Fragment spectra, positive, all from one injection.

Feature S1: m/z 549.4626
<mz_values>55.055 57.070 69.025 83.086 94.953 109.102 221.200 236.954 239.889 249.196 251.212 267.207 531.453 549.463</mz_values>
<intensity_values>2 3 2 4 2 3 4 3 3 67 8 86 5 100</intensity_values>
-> Ion formula probably C33H61N2O4+. Retention 6.7 min.
Assigned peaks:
- 83.086: C6H11+
- 221.200: C14H25N2+
- 249.196: C15H25N2O+
- 251.212: C15H27N2O+
- 267.207: C15H27N2O2+
- 531.453: C33H59N2O3+ (loss of H2O)
- 549.463: C33H61N2O4+ precursor

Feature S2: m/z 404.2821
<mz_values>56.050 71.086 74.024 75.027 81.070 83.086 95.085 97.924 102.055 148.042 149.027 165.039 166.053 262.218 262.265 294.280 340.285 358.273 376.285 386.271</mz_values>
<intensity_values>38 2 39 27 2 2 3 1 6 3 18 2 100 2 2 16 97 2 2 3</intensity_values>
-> Likely formula C21H41NO4S ([M+H]+, ion C21H42NO4S+). Class: Carboxylic acids and derivatives. Retention 6.8 min.
Structure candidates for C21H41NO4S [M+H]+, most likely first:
- 2-(hexadecanoylamino)-4-methylsulfinylbutanoic acid, CCCCCCCCCCCCCCCC(=O)NC(CCS(C)=O)C(=O)O (in silico), p=0.16
- something else, p=0.84
Assigned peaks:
- 56.050: C3H6N+
- 74.024: C2H4NO2+
- 75.027: C3H7S+
- 102.055: C4H8NO2+
- 149.027: C5H9O3S+
- 166.053: C5H12NO3S+
- 294.280: C19H36NO+
- 340.285: C20H38NO3+ (loss of CH4OS)

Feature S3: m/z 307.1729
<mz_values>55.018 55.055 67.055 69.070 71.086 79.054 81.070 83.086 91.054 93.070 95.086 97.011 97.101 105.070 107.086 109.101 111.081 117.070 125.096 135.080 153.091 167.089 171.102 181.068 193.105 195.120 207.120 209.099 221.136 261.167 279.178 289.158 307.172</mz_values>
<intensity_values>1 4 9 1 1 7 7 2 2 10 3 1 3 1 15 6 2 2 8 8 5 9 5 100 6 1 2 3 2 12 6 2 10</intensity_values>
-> Ion formula C18H27O2S+; adduct and structure open. Class: Organooxygen compounds. Retention 6.8 min.
Assigned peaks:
- 67.055: C5H7+
- 79.054: C6H7+
- 81.070: C6H9+
- 93.070: C7H9+
- 107.086: C8H11+
- 109.101: C8H13+
- 125.096: C8H13O+
- 135.080: C9H11O+
- 153.091: C9H13O2+
- 167.089: C10H15S+
- 181.068: C10H13OS+
- 193.105: C12H17S+
- 261.167: C17H25S+ (loss of CH2O2)
- 279.178: C17H27OS+ (loss of CO)
- 307.172: C18H27O2S+ precursor

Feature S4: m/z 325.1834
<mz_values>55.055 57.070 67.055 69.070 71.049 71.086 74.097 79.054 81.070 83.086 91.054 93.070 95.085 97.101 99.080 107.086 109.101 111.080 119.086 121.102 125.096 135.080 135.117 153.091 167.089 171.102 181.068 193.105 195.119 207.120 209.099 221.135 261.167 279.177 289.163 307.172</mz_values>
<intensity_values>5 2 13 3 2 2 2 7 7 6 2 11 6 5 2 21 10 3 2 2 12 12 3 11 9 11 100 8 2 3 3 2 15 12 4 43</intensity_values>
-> Ion formula C18H29O3S+; adduct and structure open. Class: Organooxygen compounds. Retention 6.8 min.
Assigned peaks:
- 55.055: C4H7+
- 67.055: C5H7+
- 79.054: C6H7+
- 81.070: C6H9+
- 83.086: C6H11+
- 93.070: C7H9+
- 95.085: C7H11+
- 97.101: C7H13+
- 107.086: C8H11+
- 109.101: C8H13+
- 125.096: C8H13O+
- 135.080: C9H11O+
- 153.091: C9H13O2+
- 167.089: C10H15S+
- 171.102: C9H15O3+
- 181.068: C10H13OS+
- 193.105: C12H17S+
- 261.167: C17H25S+ (loss of CH2O2 + H2O)
- 279.177: C17H27OS+ (loss of CH2O2)
- 307.172: C18H27O2S+ (loss of H2O)

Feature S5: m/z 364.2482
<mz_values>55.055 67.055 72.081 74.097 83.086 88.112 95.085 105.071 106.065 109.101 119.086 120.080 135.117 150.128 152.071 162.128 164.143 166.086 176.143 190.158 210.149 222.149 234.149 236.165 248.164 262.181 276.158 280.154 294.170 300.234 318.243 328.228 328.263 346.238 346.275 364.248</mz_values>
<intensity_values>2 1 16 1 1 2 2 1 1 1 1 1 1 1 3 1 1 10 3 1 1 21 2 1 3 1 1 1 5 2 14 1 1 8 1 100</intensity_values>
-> Likely formula C21H33NO4 ([M+H]+, ion C21H34NO4+). Retention 6.8 min.
Assigned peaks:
- 55.055: C4H7+
- 67.055: C5H7+
- 72.081: C4H10N+
- 88.112: C5H14N+
- 95.085: C7H11+
- 106.065: C7H8N+
- 109.101: C8H13+
- 119.086: C9H11+
- 120.080: C8H10N+
- 150.128: C10H16N+
- 152.071: C8H10NO2+
- 162.128: C11H16N+
- 164.143: C11H18N+
- 166.086: C9H12NO2+
- 176.143: C12H18N+
- 222.149: C13H20NO2+
- 234.149: C14H20NO2+
- 236.165: C14H22NO2+
- 248.164: C15H22NO2+
- 262.181: C16H24NO2+
- 280.154: C15H22NO4+ (loss of C6H12)
- 294.170: C16H24NO4+ (loss of C5H10)
- 318.243: C20H32NO2+ (loss of CH2O2)
- 346.238: C21H32NO3+ (loss of H2O)
- 364.248: C21H34NO4+ precursor

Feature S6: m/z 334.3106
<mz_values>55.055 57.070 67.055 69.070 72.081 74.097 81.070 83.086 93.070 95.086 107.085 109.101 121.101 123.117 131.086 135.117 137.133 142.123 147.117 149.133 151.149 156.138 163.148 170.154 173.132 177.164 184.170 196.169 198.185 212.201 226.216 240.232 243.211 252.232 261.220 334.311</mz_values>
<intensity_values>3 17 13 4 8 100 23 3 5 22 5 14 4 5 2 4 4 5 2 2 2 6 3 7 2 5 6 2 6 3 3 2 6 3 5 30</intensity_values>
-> Ion formula C22H40NO+; adduct and structure open. Retention 6.9 min.
Assigned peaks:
- 57.070: C4H9+
- 67.055: C5H7+
- 69.070: C5H9+
- 72.081: C4H10N+
- 74.097: C4H12N+
- 81.070: C6H9+
- 93.070: C7H9+
- 95.086: C7H11+
- 107.085: C8H11+
- 109.101: C8H13+
- 123.117: C9H15+
- 142.123: C8H16NO+
- 156.138: C9H18NO+
- 170.154: C10H20NO+
- 177.164: C13H21+
- 184.170: C11H22NO+
- 198.185: C12H24NO+
- 261.220: C18H29O+ (loss of C4H11N)
- 334.311: C22H40NO+ precursor

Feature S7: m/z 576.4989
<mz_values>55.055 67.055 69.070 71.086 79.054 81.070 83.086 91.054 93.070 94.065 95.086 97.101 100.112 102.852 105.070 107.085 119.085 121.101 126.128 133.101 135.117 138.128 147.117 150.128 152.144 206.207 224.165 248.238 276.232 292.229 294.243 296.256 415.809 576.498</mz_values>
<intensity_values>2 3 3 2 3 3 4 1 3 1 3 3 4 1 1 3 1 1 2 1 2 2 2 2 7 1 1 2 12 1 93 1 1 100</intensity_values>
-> Ion formula probably C36H66NO4+. Retention 7.1 min.
Assigned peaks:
- 83.086: C6H11+
- 100.112: C6H14N+
- 152.144: C10H18N+
- 276.232: C18H30NO+
- 294.243: C18H32NO2+
- 576.498: C36H66NO4+ precursor

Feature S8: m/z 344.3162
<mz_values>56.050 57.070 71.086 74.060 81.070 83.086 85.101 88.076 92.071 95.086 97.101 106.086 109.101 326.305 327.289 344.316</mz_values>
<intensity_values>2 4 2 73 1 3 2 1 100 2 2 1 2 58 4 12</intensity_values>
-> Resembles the [M+H]+ spectrum of Thr-C17:0 (CCCCCCCCCCCCCCCCC(=O)NC(C(=O)O)C(C)O, m/z 372.3108); the precursor differs by -CO. Likely C20H41NO3, observed as [M+H]+. The formula is firmer than the structure. Retention 7.2 min.
Assigned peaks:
- 56.050: C3H6N+
- 74.060: C3H8NO+
- 81.070: C6H9+
- 83.086: C6H11+
- 85.101: C6H13+
- 92.071: C3H10NO2+
- 95.086: C7H11+
- 97.101: C7H13+
- 109.101: C8H13+
- 326.305: C20H40NO2+ (loss of H2O)
- 344.316: C20H42NO3+ precursor

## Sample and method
Source given for the study: environmental samples
Mass spectrometer: Q Exactive
Run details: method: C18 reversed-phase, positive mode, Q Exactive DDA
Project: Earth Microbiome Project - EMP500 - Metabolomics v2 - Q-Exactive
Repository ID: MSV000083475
